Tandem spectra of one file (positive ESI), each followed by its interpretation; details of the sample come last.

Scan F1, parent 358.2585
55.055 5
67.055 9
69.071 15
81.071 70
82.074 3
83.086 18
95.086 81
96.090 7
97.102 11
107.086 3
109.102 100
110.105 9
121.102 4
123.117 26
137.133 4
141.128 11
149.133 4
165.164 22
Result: Likely formula C19H32O5 ([M+NH4]+, ion C19H36NO5+). Estimated probability 0.92. tR 941 s.
Assigned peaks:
165.164 C12H21+
149.133 C11H17+
141.128 C9H17O+
123.117 C9H15+
109.102 C8H13+
97.102 C7H13+
95.086 C7H11+
83.086 C6H11+
81.071 C6H9+
69.071 C5H9+
67.055 C5H7+
55.055 C4H7+

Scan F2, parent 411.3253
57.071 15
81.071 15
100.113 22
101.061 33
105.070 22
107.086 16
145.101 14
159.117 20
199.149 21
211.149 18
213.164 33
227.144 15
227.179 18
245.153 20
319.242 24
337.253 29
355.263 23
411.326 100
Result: The ion is C28H43O2+. This ion alone may not settle the call. Estimated probability 0.96. tR 943 s.
Assigned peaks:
411.326 C28H43O2+ (precursor)
355.263 C24H35O2+ loss of C4H8
337.253 C24H33O+ loss of C4H10O
245.153 C16H21O2+
227.179 C17H23+
227.144 C16H19O+
213.164 C16H21+
211.149 C16H19+
199.149 C15H19+
159.117 C12H15+
145.101 C11H13+
107.086 C8H11+
105.070 C8H9+
101.061 C5H9O2+
81.071 C6H9+
57.071 C4H9+

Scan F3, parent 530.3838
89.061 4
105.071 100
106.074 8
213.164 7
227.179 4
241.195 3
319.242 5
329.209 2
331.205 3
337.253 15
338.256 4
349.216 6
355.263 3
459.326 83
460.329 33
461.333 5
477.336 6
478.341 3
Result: Likely formula C32H48O5 ([M+NH4]+, ion C32H52NO5+). Estimated probability 0.97. tR 939 s.
Structure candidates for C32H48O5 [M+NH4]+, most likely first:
Cc1ccc(COC(=O)CCC(C)C2CCC3C4C(O)CC5CC(O)CCC5(C)C4CC(O)C23C)cc1 0.17
CC(CCC(=O)OCCc1ccccc1)C1CCC2C3C(O)CC4CC(O)CCC4(C)C3CC(O)C12C (in silico) 0.09
other 0.74
Assigned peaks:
477.336 C32H45O3+ loss of 2 H2O + NH3
459.326 C32H43O2+ loss of H9NO3
337.253 C24H33O+
213.164 C16H21+
105.071 C8H9+

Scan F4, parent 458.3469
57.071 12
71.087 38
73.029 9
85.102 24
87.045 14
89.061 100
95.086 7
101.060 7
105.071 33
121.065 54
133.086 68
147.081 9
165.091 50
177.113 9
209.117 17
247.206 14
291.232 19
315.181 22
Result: The ion is C25H48NO6+. Class: Benzene and substituted derivatives. Estimated probability 1.00. tR 945 s.
Assigned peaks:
315.181 C16H27O6+
247.206 C17H27O+
209.117 C12H17O3+
165.091 C10H13O2+
147.081 C10H11O+
121.065 C8H9O+
105.071 C8H9+
101.060 C5H9O2+
95.086 C7H11+
87.045 C4H7O2+
85.102 C6H13+
73.029 C3H5O2+
71.087 C5H11+
57.071 C4H9+

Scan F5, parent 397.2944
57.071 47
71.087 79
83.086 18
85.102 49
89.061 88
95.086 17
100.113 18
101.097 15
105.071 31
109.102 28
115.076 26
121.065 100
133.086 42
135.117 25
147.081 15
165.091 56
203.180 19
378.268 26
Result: Likely formula C23H40O5 ([M+H]+, ion C23H41O5+). Estimated probability 0.98. tR 942 s.
Structure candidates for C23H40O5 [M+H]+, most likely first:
nonoxynol 4, CCCCCCCCCc1ccc(OCCOCCOCCOCCO)cc1 0.47
CCCCCCC(C)(C)c1ccc(OCCOCCOCCOCCO)cc1 0.05
other 0.48
Assigned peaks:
203.180 C15H23+
165.091 C10H13O2+
147.081 C10H11O+
135.117 C10H15+
121.065 C8H9O+
115.076 C6H11O2+
109.102 C8H13+
105.071 C8H9+
101.097 C6H13O+
95.086 C7H11+
85.102 C6H13+
83.086 C6H11+
71.087 C5H11+
57.071 C4H9+

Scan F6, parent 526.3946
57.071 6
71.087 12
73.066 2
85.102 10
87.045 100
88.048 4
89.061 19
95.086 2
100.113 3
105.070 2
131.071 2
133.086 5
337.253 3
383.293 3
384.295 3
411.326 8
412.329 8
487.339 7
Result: Likely formula C26H52O9 ([M+NH4]+, ion C26H56NO9+). Estimated probability 0.91. tR 946 s.
Structure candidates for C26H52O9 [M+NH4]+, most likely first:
CCCCCCCCCCOCCOCCOCCOCCOCCOCCOCCOC(C)=O 0.50
other 0.50
Assigned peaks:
133.086 C6H13O3+
89.061 C4H9O2+
87.045 C4H7O2+
85.102 C6H13+
71.087 C5H11+
57.071 C4H9+

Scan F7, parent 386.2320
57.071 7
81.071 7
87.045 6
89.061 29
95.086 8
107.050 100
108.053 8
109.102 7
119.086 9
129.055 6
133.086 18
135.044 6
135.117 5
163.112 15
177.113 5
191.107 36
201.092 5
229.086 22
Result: Likely formula C23H28O4 ([M+NH4]+, ion C23H32NO4+). Estimated probability 0.94. tR 946 s.
Structure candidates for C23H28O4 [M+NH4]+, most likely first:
CC(C)(C)c1cc(C=O)cc(Cc2cc(C=O)cc(C(C)(C)C)c2O)c1O 0.10
CC(C)(C)c1cc(Cc2cc(C=O)c(O)c(C(C)(C)C)c2)cc(C=O)c1O 0.05
other 0.85
Assigned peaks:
229.086 C14H13O3+
201.092 C13H13O2+
191.107 C12H15O2+
163.112 C11H15O+
135.117 C10H15+
135.044 C8H7O2+
129.055 C6H9O3+
119.086 C9H11+
109.102 C8H13+
107.050 C7H7O+
95.086 C7H11+
87.045 C4H7O2+
81.071 C6H9+
57.071 C4H9+

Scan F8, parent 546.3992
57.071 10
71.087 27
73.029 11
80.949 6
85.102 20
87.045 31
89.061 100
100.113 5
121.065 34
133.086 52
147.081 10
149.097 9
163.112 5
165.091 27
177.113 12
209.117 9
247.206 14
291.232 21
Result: The ion is C29H56NO8+. Estimated probability 1.00. tR 944 s.
Assigned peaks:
291.232 C19H31O2+
247.206 C17H27O+
209.117 C12H17O3+
165.091 C10H13O2+
163.112 C11H15O+
149.097 C10H13O+
147.081 C10H11O+
121.065 C8H9O+
87.045 C4H7O2+
85.102 C6H13+
73.029 C3H5O2+
71.087 C5H11+
57.071 C4H9+

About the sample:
Sample origin: Fusarium fujikuroi
MS platform: Q Exactive
Study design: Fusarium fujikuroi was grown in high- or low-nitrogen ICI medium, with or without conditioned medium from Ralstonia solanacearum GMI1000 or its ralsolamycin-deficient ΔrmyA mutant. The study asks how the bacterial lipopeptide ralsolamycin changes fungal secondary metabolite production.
Medium: high-nitrogen ICI medium (60 mM NH4NO3)
Material: culture extract
Treatment: unconditioned medium control
Dataset: Fusarium
MassIVE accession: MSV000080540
